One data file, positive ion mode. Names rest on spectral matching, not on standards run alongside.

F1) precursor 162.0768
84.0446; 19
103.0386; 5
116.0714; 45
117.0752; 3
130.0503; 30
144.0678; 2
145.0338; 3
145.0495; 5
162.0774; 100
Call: C6H12NO4+; most likely C6H11NO4 as [M+H]+. No structure assigned. Confidence 0.99. tR 0.3 min.
Possible structures for C6H11NO4 [M+H]+ (probability): Glutamic acid gamma methyl ester, COC(=O)CCC(N)C(=O)O, p=30%; none of these, p=70%
Peak formulas, by exact mass: 84.0446 C4H6NO+ (loss of C2H6O3); 103.0386 C4H7O3+ (loss of C2H5NO); 116.0714 C5H10NO2+ (loss of CH2O2); 130.0503 C5H8NO3+ (loss of CH4O); 145.0495 C6H9O4+ (loss of NH3); 162.0774 C6H12NO4+ (precursor)

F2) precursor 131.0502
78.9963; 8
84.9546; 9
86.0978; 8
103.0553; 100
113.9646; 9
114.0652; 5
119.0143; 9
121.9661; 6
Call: Ion formula C9H7O+; adduct and structure open. Confidence 0.98. tR 0.9 min.
Possible structures for C9H8O2 [M+H-H2O]+ (probability): Cinnamic acid, O=C(O)C=Cc1ccccc1, p=46%; none of these, p=54%
Peak formulas, by exact mass: 103.0553 C8H7+ (loss of CO)

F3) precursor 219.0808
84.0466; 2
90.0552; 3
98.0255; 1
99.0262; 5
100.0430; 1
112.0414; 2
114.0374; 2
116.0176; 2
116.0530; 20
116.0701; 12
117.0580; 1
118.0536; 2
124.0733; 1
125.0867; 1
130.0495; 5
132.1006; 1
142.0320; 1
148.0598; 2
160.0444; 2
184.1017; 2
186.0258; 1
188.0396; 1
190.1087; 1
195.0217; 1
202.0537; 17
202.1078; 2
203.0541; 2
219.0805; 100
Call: C8H15N2O3S+; most likely C8H14N2O3S as [M+H]+. No structure assigned. Class: Carboxylic acids and derivatives. Confidence 0.90. tR 1.1 min.
Possible structures for C8H14N2O3S [M+H]+ (probability): CC1(C)NC(C(=O)NCC(=O)O)CS1 (in silico), p=11%; C=CCSCC(N)C(=O)NCC(=O)O (in silico), p=5%; none of these, p=84%
Peak formulas, by exact mass: 90.0552 C3H8NO2+; 99.0262 C5H7S+; 114.0374 C5H8NS+; 116.0176 C4H6NOS+; 116.0530 C5H10NS+; 116.0701 C5H10NO2+; 130.0495 C5H8NO3+ (loss of C3H7NS); 142.0320 C6H8NOS+ (loss of C2H7NO2); 160.0444 C6H10NO2S+ (loss of C2H5NO); 188.0396 C7H10NO3S+ (loss of CH5N); 202.0537 C8H12NO3S+ (loss of NH3); 219.0805 C8H15N2O3S+ (precursor)

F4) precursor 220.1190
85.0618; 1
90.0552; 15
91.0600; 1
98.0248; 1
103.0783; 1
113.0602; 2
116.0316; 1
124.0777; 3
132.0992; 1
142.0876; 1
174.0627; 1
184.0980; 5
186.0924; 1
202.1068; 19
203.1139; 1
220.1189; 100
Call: [M+H]+ of C9H17NO5. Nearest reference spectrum pantothenic acid, O=C(NCCC(=O)O)C(O)C(C)(C)CO; the fit is partial, so an isomer is as likely. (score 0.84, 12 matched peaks). tR 1.2 min.
Peak formulas, by exact mass: 90.0552 C3H8NO2+; 98.0248 C4H4NO2+; 113.0602 C6H9O2+; 142.0876 C7H12NO2+ (loss of C2H6O3); 184.0980 C9H14NO3+ (loss of 2 H2O); 202.1068 C9H16NO4+ (loss of H2O); 220.1189 C9H18NO5+ (precursor)

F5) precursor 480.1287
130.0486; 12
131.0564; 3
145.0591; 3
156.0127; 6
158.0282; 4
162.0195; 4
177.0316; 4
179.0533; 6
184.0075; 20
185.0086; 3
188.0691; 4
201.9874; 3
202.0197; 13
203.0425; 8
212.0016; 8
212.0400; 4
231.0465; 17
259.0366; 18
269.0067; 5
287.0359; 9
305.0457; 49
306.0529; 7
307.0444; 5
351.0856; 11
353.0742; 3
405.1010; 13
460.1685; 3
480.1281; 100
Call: C17H26N3O11S+; most likely C17H25N3O11S as [M+H]+. No structure assigned. Confidence 0.91. tR 1.3 min.
Peak formulas, by exact mass: 156.0127 C6H6NO2S+; 158.0282 C6H8NO2S+; 179.0533 C10H11OS+; 184.0075 C7H6NO3S+; 202.0197 C3H8NO9+; 203.0425 C7H9NO6+•; 212.0016 C8H6NO4S+; 259.0366 C12H7N2O5+; 305.0457 C10H13N2O7S+; 306.0529 C10H14N2O7S+•; 351.0856 C12H19N2O8S+; 405.1010 C15H21N2O9S+ (loss of C2H5NO2); 480.1281 C17H26N3O11S+ (precursor)

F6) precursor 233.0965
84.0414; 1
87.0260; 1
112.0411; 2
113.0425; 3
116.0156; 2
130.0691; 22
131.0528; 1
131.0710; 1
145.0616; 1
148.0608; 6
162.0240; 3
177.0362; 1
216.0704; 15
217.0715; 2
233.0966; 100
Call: C9H17N2O3S+; most likely C9H16N2O3S as [M+H]+. No structure assigned. Class: Carboxylic acids and derivatives. Confidence 0.95. tR 1.6 min.
Possible structures for C9H16N2O3S [M+H]+ (probability): C=CCCSCC(N)C(=O)NCC(=O)O (in silico), p=6%; CC1(C)CSCC(C(=O)NCC(=O)O)N1 (in silico), p=4%; none of these, p=90%
Peak formulas, by exact mass: 87.0260 C4H7S+; 113.0425 C6H9S+; 130.0691 C6H12NS+; 131.0528 C6H11OS+; 145.0616 C5H9N2O3+ (loss of C4H8S); 216.0704 C9H14NO3S+ (loss of NH3); 233.0966 C9H17N2O3S+ (precursor)

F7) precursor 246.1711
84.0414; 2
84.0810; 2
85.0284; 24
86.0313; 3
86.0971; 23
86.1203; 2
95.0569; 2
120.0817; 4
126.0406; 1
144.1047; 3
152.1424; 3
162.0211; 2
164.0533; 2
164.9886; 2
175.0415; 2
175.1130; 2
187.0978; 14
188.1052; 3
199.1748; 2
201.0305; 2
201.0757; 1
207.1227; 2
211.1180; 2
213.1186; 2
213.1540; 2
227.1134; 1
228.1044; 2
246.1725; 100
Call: Ion formula C12H24NO4+; adduct and structure open. Confidence 0.97. tR 1.6 min.
Peak formulas, by exact mass: 84.0810 C5H10N+; 85.0284 C4H5O2+; 86.0971 C5H12N+; 120.0817 C8H10N+; 175.1130 C12H15O+ (loss of H9NO3); 187.0978 C9H15O4+ (loss of C3H9N); 246.1725 C12H24NO4+ (precursor)

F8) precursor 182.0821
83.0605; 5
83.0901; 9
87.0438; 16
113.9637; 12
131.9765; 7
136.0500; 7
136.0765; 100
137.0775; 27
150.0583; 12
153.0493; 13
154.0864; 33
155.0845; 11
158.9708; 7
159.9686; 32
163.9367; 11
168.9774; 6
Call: C9H12NO3+; most likely C9H11NO3 as [M+H]+. No structure assigned. Confidence 0.93. tR 2.0 min.
Possible structures for C9H11NO3 [M+H]+ (probability): 3-Hydroxyphenylalanine, NC(Cc1cccc(O)c1)C(=O)O, p=13%; none of these, p=87%
Peak formulas, by exact mass: 87.0438 C4H7O2+ (loss of C5H5NO); 136.0765 C8H10NO+ (loss of CH2O2); 154.0864 C8H12NO2+ (loss of CO)

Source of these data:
Source: Mus musculus
MS platform: maXis
Study design: Metabolomics of a mouse model of autism induced by maternal immune stimulation (poly I:C) in pregnant mice, with offspring or dams carrying or not Streptococcus colonization. Many tissues and biofluids (feces, brain, liver, placenta, intestine, serum, urine) were sampled.
Treatment: poly I:C, no Streptococcus
Material: brain
Title: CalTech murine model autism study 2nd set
